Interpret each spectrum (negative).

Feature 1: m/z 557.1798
59.014,76% <C2H3O2->
61.988,46%
71.014,42% <C3H3O2->
89.025,100% <C3H5O3->
101.025,35% <C4H5O3->
112.143,14%
113.025,20% <C5H5O3->
119.035,61% <C4H7O4->
125.023,19%
149.024,25% <C8H5O3->
150.032,32% <C8H6O3-•>
151.038,17%
165.056,19% <C9H9O3->
179.056,47% <C6H11O6->
341.141,31% <C20H21O5->
433.306,14%
509.210,69%
521.201,45%
550.545,20%
ID: Ion formula C26H34ClO11-; adduct and structure open. Collision energy 27.5.

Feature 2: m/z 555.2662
55.019,5% <C3H3O->
57.035,4% <C3H5O->
59.014,44% <C2H3O2->
71.014,52% <C3H3O2->
73.030,27% <C3H5O2->
83.014,12% <C4H3O2->
85.030,29% <C4H5O2->
89.025,11% <C3H5O3->
95.014,4% <C5H3O2->
99.009,21% <C4H3O3->
101.025,60% <C4H5O3->
113.025,23% <C5H5O3->
125.025,5% <C6H5O3->
131.035,26% <C5H7O4->
149.025,6% <C8H5O3->
150.033,15% <C8H6O3-•>
159.030,4% <C6H7O5->
161.046,16% <C6H9O5->
165.056,10% <C9H9O3->
195.066,5% <C10H11O4->
291.182,78% <C14H27O6->
292.185,4%
329.141,7%
423.224,79% <C19H35O10->
424.226,6%
477.192,21%
525.215,4%
555.267,100% <precursor>
ID: C24H43O14-; most likely C24H44O14 as [M-H]-. No structure assigned. Likely class: Fatty Acyls. Collision energy 27.5.

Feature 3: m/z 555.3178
59.014,100% <C2H3O2->
71.014,8% <C3H3O2->
73.030,3%
85.030,4% <C4H5O2->
89.025,2%
101.024,9% <C4H5O3->
113.025,4% <C5H5O3->
161.046,7% <C6H9O5->
495.297,17% <C27H43O8- loss of C2H4O2>
ID: Ion formula C29H47O10-; adduct and structure open. Collision energy 27.5.

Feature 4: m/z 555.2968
59.014,100% <C2H3O2->
61.988,55%
75.009,6% <C2H3O3->
78.959,6%
87.009,6% <C3H3O3->
97.030,5% <C5H5O2->
99.046,5% <C5H7O2->
106.009,5%
213.053,5%
384.446,5%
389.289,5%
407.259,12% <C27H35O3->
433.277,25% <C29H37O3->
477.265,74% <C30H37O5- loss of C2H6O3>
495.275,36% <C30H39O6- loss of C2H4O2>
509.258,7%
ID: Ion formula C32H43O8-; adduct and structure open. Likely class: Prenol lipids. Collision energy 27.5.

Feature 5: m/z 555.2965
169.124,15% <C10H17O2->
268.038,4%
269.082,3%
281.083,6% <C17H13O4->
296.106,2%
297.077,7% <C17H13O5->
309.078,20% <C18H13O5->
310.083,4%
323.092,4% <C19H15O5->
324.100,24% <C19H16O5-•>
325.072,11% <C18H13O6->
325.108,6% <C19H17O5->
327.124,3%
339.124,26% <C20H19O5->
340.095,5%
340.131,4%
354.148,18% <C21H22O5-•>
355.119,32% <C20H19O6->
355.155,3%
356.124,2%
370.142,15% <C21H22O6-•>
385.166,100% <C22H25O6->
386.170,7%
555.295,2% <precursor>
ID: Ion formula probably C32H43O8-. Collision energy 27.5.

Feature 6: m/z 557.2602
57.035,47% <C3H5O->
59.014,10% <C2H3O2->
61.988,4%
69.035,4% <C4H5O->
71.014,4% <C3H3O2->
71.050,2%
73.030,4%
99.045,39% <C5H7O2->
101.024,11% <C4H5O3->
113.025,2%
123.045,3%
125.025,19% <C6H5O3->
161.045,3%
251.165,100% <C15H23O3->
252.169,6%
293.177,3%
305.088,3%
ID: C27H41O12-; most likely C27H42O12 as [M-H]-. No structure assigned. Collision energy 27.5.

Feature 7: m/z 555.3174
59.014,100% <C2H3O2->
71.014,5% <C3H3O2->
73.030,3%
85.030,3%
101.025,4%
113.025,2%
161.046,5% <C6H9O5->
495.300,9%
ID: Ion formula C29H47O10-; adduct and structure open. Collision energy 27.5.

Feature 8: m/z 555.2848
71.014,6% <C3H3O2->
73.029,1%
78.986,5% <CH3O2S->
79.957,9%
80.965,55% <HO3S->
85.030,2% <C4H5O2->
87.009,2%
94.981,13% <CH3O3S->
101.024,3% <C4H5O3->
106.981,3% <C2H3O3S->
122.976,5% <C2H3O4S->
125.025,3% <C6H5O3->
134.976,4% <C3H3O4S->
136.992,1%
148.991,5% <C4H5O4S->
152.987,6% <C3H5O5S->
164.986,10% <C4H5O5S->
182.997,2%
206.997,3% <C6H7O6S->
225.008,16% <C6H9O7S->
243.018,1%
255.233,3% <C16H31O2->
299.045,3% <C9H15O9S->
555.285,100% <precursor>
ID: Ion formula C25H47O11S-; adduct and structure open. Likely class: Glycerolipids. Collision energy 27.5.

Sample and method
Study organism: Schisandra chinensis
Acquired on: Q Exactive
Title: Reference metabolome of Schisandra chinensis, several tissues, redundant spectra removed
